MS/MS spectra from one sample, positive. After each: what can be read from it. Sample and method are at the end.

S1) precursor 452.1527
141.0522 [49] "C5H10NaO3+"
154.0233 [35]
155.0313 [45] "C5H8NaO4+"
171.0266 [89] "C5H8NaO5+"
273.0581 [69] "C9H14NaO8+"
289.0890 [84] "C10H18NaO8+"
317.0844 [231] "C11H18NaO9+"
333.0794 [325] "C11H18NaO10+"
335.0946 [54] "C11H20NaO10+"
452.1529 [1000] "precursor"
Assignment: Likely formula C19H27NO10 ([M+Na]+, ion C19H27NNaO10+). Estimated probability 0.92. It comes off at 249 s.

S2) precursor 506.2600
85.0290 [43] "C4H5O2+"
95.0860 [73] "C7H11+"
131.0856 [93] "C10H11+"
145.1012 [108] "C11H13+"
159.1169 [86] "C12H15+"
161.1328 [59] "C12H17+"
177.0555 [46] "C10H9O3+"
187.1482 [1000] "C14H19+"
189.1637 [63] "C14H21+"
205.1589 [519] "C14H21O+"
Assignment: Likely formula C23H36O11 ([M+NH4]+, ion C23H40NO11+). Estimated probability 0.98. It comes off at 247 s.

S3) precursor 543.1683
220.0704 [72]
271.8448 [49]
295.0337 [49]
457.1663 [133]
499.1796 [1000] "C21H32NaO12+"
543.1682 [951] "precursor"
Assignment: Likely formula C22H32O14 ([M+Na]+, ion C22H32NaO14+). Estimated probability 0.97. It comes off at 240 s.

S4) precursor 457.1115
81.0341 [78] "C5H5O+"
117.0550 [122] "C5H9O3+"
243.0877 [292] "C12H11N4O2+ from *n1c2nc(=O)[nH]c(=O)c-2nc2cc(C)c(C)cc21"
341.1248 [102]
359.1349 [597] "C17H19N4O5+"
396.0953 [128] "C16H19N3O7P+"
414.1061 [151] "C16H21N3O8P+"
421.0912 [93] "C17H18N4O7P+"
439.1013 [1000] "C17H20N4O8P+"
457.1120 [373] "precursor"
Assignment: Neutral formula C17H21N4O9P ([M+H]+); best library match flavin mononucleotide, SMILES Cc1cc2nc3c(=O)[nH]c(=O)nc-3n(CC(O)C(O)C(O)COP(=O)(O)O)c2cc1C. Stereochemistry is not determined. It comes off at 221 s.

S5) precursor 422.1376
235.1077 [184] "C12H15N2O3+"
259.1085 [137] "C14H15N2O3+"
285.1231 [441] "C16H17N2O3+"
301.1185 [990] "C16H17N2O4+"
317.1372 [628] "C16H19N3O4+•"
318.1257 [138]
319.1288 [240] "C16H19N2O5+"
362.1162 [294] "C17H20N3O4S+"
404.1276 [535] "C19H22N3O5S+"
422.1399 [1000] "precursor"
Assignment: Ion formula C19H24N3O6S+; adduct and structure open. Estimated probability 0.94. It comes off at 221 s.

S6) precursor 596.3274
95.0860 [31]
161.1326 [633] "C12H17+"
191.1793 [49] "C14H23+"
201.1639 [1000] "C15H21+"
203.1796 [295] "C15H23+"
219.1745 [641] "C15H23O+"
Assignment: Likely formula C27H46O13 ([M+NH4]+, ion C27H50NO13+). Estimated probability 0.99. It comes off at 226 s.

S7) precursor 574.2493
137.0598 [72] "C8H9O2+"
155.0704 [75] "C8H11O3+"
165.0548 [43] "C9H9O3+"
165.0911 [39]
169.0860 [54] "C9H13O3+"
179.0704 [292] "C10H11O3+"
181.0860 [423] "C10H13O3+"
197.0810 [1000] "C10H13O4+"
327.1234 [60]
329.1382 [70]
Assignment: Likely formula C26H36O13 ([M+NH4]+, ion C26H40NO13+). Estimated probability 1.00. It comes off at 236 s.

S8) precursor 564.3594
86.0972 [64]
87.0449 [107] "C4H7O2+"
89.0603 [1000] "C4H9O2+"
131.0709 [43] "C6H11O3+"
133.0861 [798] "C6H13O3+"
177.1122 [235] "C8H17O4+"
327.2025 [53] "C14H31O8+"
396.0994 [65]
532.1459 [82]
547.3358 [91]
Assignment: Ion formula C24H54NO13+; adduct and structure open. Likely class: Organooxygen compounds. Estimated probability 1.00. It comes off at 254 s.

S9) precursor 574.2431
76.0222 [100] "C2H6NS+"
162.0219 [157] "C5H8NO3S+"
179.0486 [764]
191.1063 [98] "C12H15O2+"
233.0593 [196]
249.1485 [113] "C15H21O3+"
308.0911 [1000]
Assignment: Ion formula C25H40N3O10S+; adduct and structure open. Estimated probability 0.97. It comes off at 233 s.

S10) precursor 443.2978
70.0659 [17] "C4H8N+"
86.0970 [219] "C5H12N+"
115.0871 [18] "C5H11N2O+"
128.1071 [26] "C7H14NO+"
156.1134 [52] "C7H14N3O+"
158.0927 [35] "C6H12N3O2+"
175.1190 [197] "C6H15N4O2+"
269.1863 [20] "C14H25N2O3+"
271.1766 [166] "C12H23N4O3+"
443.2979 [1000] "precursor"
Assignment: Likely formula C20H38N6O5 ([M+H]+, ion C20H39N6O5+). Estimated probability 0.98. It comes off at 241 s.
Structure candidates for C20H38N6O5 [M+H]+, most likely first: Leupeptin acid, CC(=O)NC(CC(C)C)C(=O)NC(CC(C)C)C(=O)NC(CCCN=C(N)N)C(=O)O (0.30); not listed (0.70)

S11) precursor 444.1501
84.0815 [162] "C5H10N+"
100.0762 [1000] "C5H10NO+"
110.0605 [58] "C6H8NO+"
128.0710 [328] "C6H10NO2+"
144.0659 [223] "C6H10NO3+"
146.0814 [68] "C6H12NO3+"
254.1024 [84] "C12H16NO5+"
272.1130 [214] "C12H18NO6+"
290.1235 [115] "C12H20NO7+"
444.1493 [150] "precursor"
Assignment: Ion formula probably C19H26NO11+. Estimated probability 0.67. It comes off at 230 s.

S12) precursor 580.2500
194.0813 [256] "C10H12NO3+"
282.1813 [172] "C14H24N3O3+"
418.1973 [1000] "C21H28N3O6+"
580.2513 [114] "precursor"
Assignment: Likely formula C27H37N3O11 ([M+H]+, ion C27H38N3O11+). Estimated probability 0.99. It comes off at 229 s.

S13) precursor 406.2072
85.0654 [314] "C5H9O+"
133.1013 [141] "C10H13+"
151.1119 [191] "C10H15O+"
167.1432 [207] "C11H19O+"
173.1326 [144] "C13H17+"
191.1068 [327] "C12H15O2+"
191.1431 [170] "C13H19O+"
209.1178 [552] "C12H17O3+"
209.1537 [1000] "C13H21O2+"
227.1279 [958] "C12H19O4+"
Assignment: Likely formula C18H28O9 ([M+NH4]+, ion C18H32NO9+). Likely class: Fatty Acyls. Estimated probability 1.00. It comes off at 231 s.

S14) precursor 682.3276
85.0290 [98] "C4H5O2+"
95.0860 [53] "C7H11+"
105.0187 [95] "C3H5O4+"
127.0392 [159] "C6H7O3+"
145.0497 [108] "C6H9O4+"
161.1326 [616] "C12H17+"
201.1639 [1000] "C15H21+"
203.1796 [616] "C15H23+"
219.1745 [313] "C15H23O+"
231.0500 [64] "C9H11O7+"
Assignment: Likely formula C30H48O16 ([M+NH4]+, ion C30H52NO16+). Estimated probability 0.98. It comes off at 242 s.

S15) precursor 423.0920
81.0341 [86] "C5H5O+"
85.0290 [58] "C4H5O2+"
97.0289 [136] "C5H5O2+"
105.0339 [1000] "C7H5O+"
109.0288 [169] "C6H5O2+"
123.0443 [118] "C7H7O2+"
127.0392 [161] "C6H7O3+"
157.0133 [158] "C6H5O5+"
249.0759 [360] "C13H13O5+"
267.0862 [43] "C13H15O6+"
Assignment: Likely formula C19H18O11 ([M+H]+, ion C19H19O11+). Estimated probability 0.98. It comes off at 251 s.
Structure candidates for C19H18O11 [M+H]+, most likely first: O=C(OCC1OC(Oc2c(C(=O)O)occc2=O)C(O)C(O)C1O)c1ccccc1 (in silico) (0.20); not listed (0.80)

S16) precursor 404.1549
85.0290 [944] "C4H5O2+"
97.0289 [210] "C5H5O2+"
105.0187 [931] "C3H5O4+"
109.0287 [253] "C6H5O2+"
121.0651 [279] "C8H9O+"
127.0392 [1000] "C6H7O3+"
145.0497 [625] "C6H9O4+"
159.0289 [204] "C6H7O5+"
189.0396 [224] "C7H9O6+"
231.0501 [399] "C9H11O7+"
Assignment: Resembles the [M+NH4]+ spectrum of a known compound (Cc1cc(OC2OC(COC(=O)CC(=O)O)C(O)C(O)C2O)c(C(C)C)cc1O, m/z 432.1864); the precursor differs by -C2H4. So [M+NH4]+ of C17H22O10. The link is tentative. It comes off at 236 s.

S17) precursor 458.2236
59.0500 [244] "C3H7O+"
85.0290 [946] "C4H5O2+"
91.0395 [68] "C3H7O3+"
97.0290 [172] "C5H5O2+"
109.0288 [74] "C6H5O2+"
117.0914 [221] "C6H13O2+"
127.0393 [427] "C6H7O3+"
145.0497 [1000] "C6H9O4+"
163.0602 [262] "C6H11O5+"
251.1856 [438] "C12H27O5+"
Assignment: Likely formula C18H32O12 ([M+NH4]+, ion C18H36NO12+). Estimated probability 0.96. It comes off at 241 s.

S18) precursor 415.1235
69.0706 [1000] "C5H9+"
81.0341 [216] "C5H5O+"
85.0290 [179] "C4H5O2+"
97.0289 [394] "C5H5O2+"
97.0653 [378] "C6H9O+"
109.0288 [338] "C6H5O2+"
115.0757 [216] "C6H11O2+"
127.0392 [493] "C6H7O3+"
157.0133 [790] "C6H5O5+"
241.1072 [551] "C12H17O5+"
Assignment: Ion formula C18H23O11+; adduct and structure open. Estimated probability 0.93. It comes off at 252 s.

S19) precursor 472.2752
57.0708 [66] "C4H9+"
69.0706 [196] "C5H9+"
83.0862 [86] "C6H11+"
85.0290 [68] "C4H5O2+"
97.0290 [82] "C5H5O2+"
127.0394 [61] "C6H7O3+"
133.0497 [72] "C5H9O4+"
143.1432 [1000] "C9H19O+"
145.0501 [86] "C6H9O4+"
161.1532 [184] "C9H21O2+"
Assignment: Likely formula C20H38O11 ([M+NH4]+, ion C20H42NO11+). Estimated probability 0.99. It comes off at 252 s.

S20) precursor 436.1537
85.0290 [42] "C4H5O2+"
145.0499 [48] "C6H9O4+"
227.1181 [114] "C14H15N2O+"
241.0647 [146]
269.1284 [166] "C16H17N2O2+"
272.1157 [48]
287.1392 [795] "C16H19N2O3+"
315.1339 [1000] "C17H19N2O4+"
418.1444 [56] "C20H24N3O5S+"
436.1543 [115] "precursor"
Assignment: Ion formula probably C20H26N3O6S+. Estimated probability 0.66. It comes off at 248 s.

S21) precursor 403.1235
147.0444 [39]
155.0703 [1000] "C8H11O3+"
280.0597 [44]
282.0766 [40]
284.0572 [36]
308.0558 [52]
326.0662 [168]
340.0820 [119]
403.1206 [49] "precursor"
Assignment: Likely formula C17H22O11 ([M+H]+, ion C17H23O11+). This ion alone may not settle the call. Estimated probability 0.91. It comes off at 245 s.

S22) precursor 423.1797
131.0636 [49] "C5H11N2S+"
149.0744 [463] "C5H13N2OS+"
163.0390 [52] "C9H7O3+"
180.0657 [112] "C9H10NO3+"
198.0762 [46] "C9H12NO4+"
231.1160 [47] "C10H19N2O2S+"
261.1266 [42] "C11H21N2O3S+"
275.1060 [41] "C11H19N2O4S+"
293.1166 [1000] "C11H21N2O5S+"
405.1693 [390] "C17H29N2O7S+"
Assignment: Likely formula C17H30N2O8S ([M+H]+, ion C17H31N2O8S+). Estimated probability 0.98. It comes off at 228 s.
Structure candidates for C17H30N2O8S [M+H]+, most likely first: CC(C)(CO)C(O)C(=O)NCCC(=O)NCCSC(=O)CC(O)CCC(=O)O (0.11); CC(O)(CC(=O)O)CC(=O)SCCNC(=O)CCNC(=O)C(O)C(C)(C)CO (in silico) (0.05); not listed (0.84)

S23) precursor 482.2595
73.0291 [285] "C3H5O2+"
85.0290 [343] "C4H5O2+"
93.0704 [488] "C7H9+"
97.0288 [277] "C5H5O2+"
107.0859 [671] "C8H11+"
115.0393 [232] "C5H7O3+"
127.0392 [201] "C6H7O3+"
133.0497 [314] "C5H9O4+"
135.1169 [1000] "C10H15+"
145.0496 [320] "C6H9O4+"
Assignment: Level 3: related to the [M+NH4]+ ion of [(1S,5R)-6,6-Dimethylbicyclo[3.1.1]hept-2-en-2-yl]methyl 6-O-alpha-L-arabinopyranosyl-beta-D-glucopyranoside, CC1(C)C2CC=C(COC3OC(COC4OCC(O)C(O)C4O)C(O)C(O)C3O)C1C2, with +H2O (+18.0106 Da). That gives C21H40NO11+. The formula is firmer than the structure. It comes off at 245 s.

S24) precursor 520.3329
87.0448 [66] "C4H7O2+"
89.0603 [1000] "C4H9O2+"
131.0709 [54] "C6H11O3+"
133.0861 [897] "C6H13O3+"
177.1125 [251] "C8H17O4+"
204.0652 [463] "C11H10NO3+"
205.0689 [375]
244.1537 [61] "C12H22NO4+"
358.1482 [88]
503.3096 [92]
Assignment: Ion formula C22H50NO12+; adduct and structure open. Likely class: Organooxygen compounds. Estimated probability 0.98. It comes off at 248 s.

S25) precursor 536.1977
85.0290 [494] "C4H5O2+"
87.0081 [105] "C3H3O3+"
91.0547 [1000] "C7H7+"
97.0288 [177] "C5H5O2+"
105.0186 [731] "C3H5O4+"
109.0287 [172] "C6H5O2+"
127.0391 [690] "C6H7O3+"
145.0497 [326] "C6H9O4+"
231.0500 [291] "C9H11O7+"
249.0602 [90] "C9H13O8+"
Assignment: Likely formula C22H30O14 ([M+NH4]+, ion C22H34NO14+). Estimated probability 0.97. It comes off at 249 s.

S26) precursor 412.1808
83.0862 [111] "C6H11+"
85.0290 [222] "C4H5O2+"
105.0186 [222] "C3H5O4+"
109.0288 [123] "C6H5O2+"
111.0809 [91] "C7H11O+"
127.0392 [350] "C6H7O3+"
129.0912 [1000] "C7H13O2+"
145.0496 [145] "C6H9O4+"
147.1016 [320] "C7H15O3+"
231.0500 [138]
Assignment: Likely formula C16H26O11 ([M+NH4]+, ion C16H30NO11+). Estimated probability 0.99. It comes off at 243 s.

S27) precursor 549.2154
82.8716 [16]
167.0317 [24] "C6H8NaO4+"
207.1384 [14] "C13H19O2+"
245.0638 [43] "C8H14NaO7+"
301.1590 [12]
327.1417 [184] "C14H24NaO7+"
345.1523 [349] "C14H26NaO8+"
494.9579 [12]
543.0944 [15]
549.2160 [1000] "precursor"
Assignment: Likely formula C22H38O14 ([M+Na]+, ion C22H38NaO14+). Estimated probability 0.98. It comes off at 232 s.

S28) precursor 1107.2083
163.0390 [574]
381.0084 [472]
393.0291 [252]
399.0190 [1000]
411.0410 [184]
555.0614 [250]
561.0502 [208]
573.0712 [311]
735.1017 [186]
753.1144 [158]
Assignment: No annotation. It comes off at 223 s.

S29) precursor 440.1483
235.1077 [110] "C12H15N2O3+"
285.1234 [217] "C16H17N2O3+"
301.1183 [472] "C16H17N2O4+"
317.1371 [321] "C16H19N3O4+•"
319.1292 [105] "C16H19N2O5+"
362.1168 [120] "C17H20N3O4S+"
404.1275 [353] "C19H22N3O5S+"
405.1115 [146] "C19H21N2O6S+"
422.1380 [1000] "C19H24N3O6S+"
423.1219 [111] "C19H23N2O7S+"
Assignment: Likely formula C19H25N3O7S ([M+H]+, ion C19H26N3O7S+). Estimated probability 0.81. It comes off at 220 s.

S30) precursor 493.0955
177.0549 [66] "C10H9O3+"
178.0576 [35]
227.0521 [37]
245.0421 [1000] "C11H10NaO5+"
263.0527 [41] "C11H12NaO6+"
271.0426 [93] "C9H12NaO8+"
331.1391 [31]
407.0956 [259] "C17H20NaO10+"
449.1054 [811] "C19H22NaO11+"
493.0955 [673] "precursor"
Assignment: Likely formula C20H22O13 ([M+Na]+, ion C20H22NaO13+). Estimated probability 0.92. It comes off at 251 s.

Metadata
Organism listed for the study: Viridiplantae
Instrument: Orbitrap Fusion
Run details: setting: botanical garden, adult live plants
Dataset: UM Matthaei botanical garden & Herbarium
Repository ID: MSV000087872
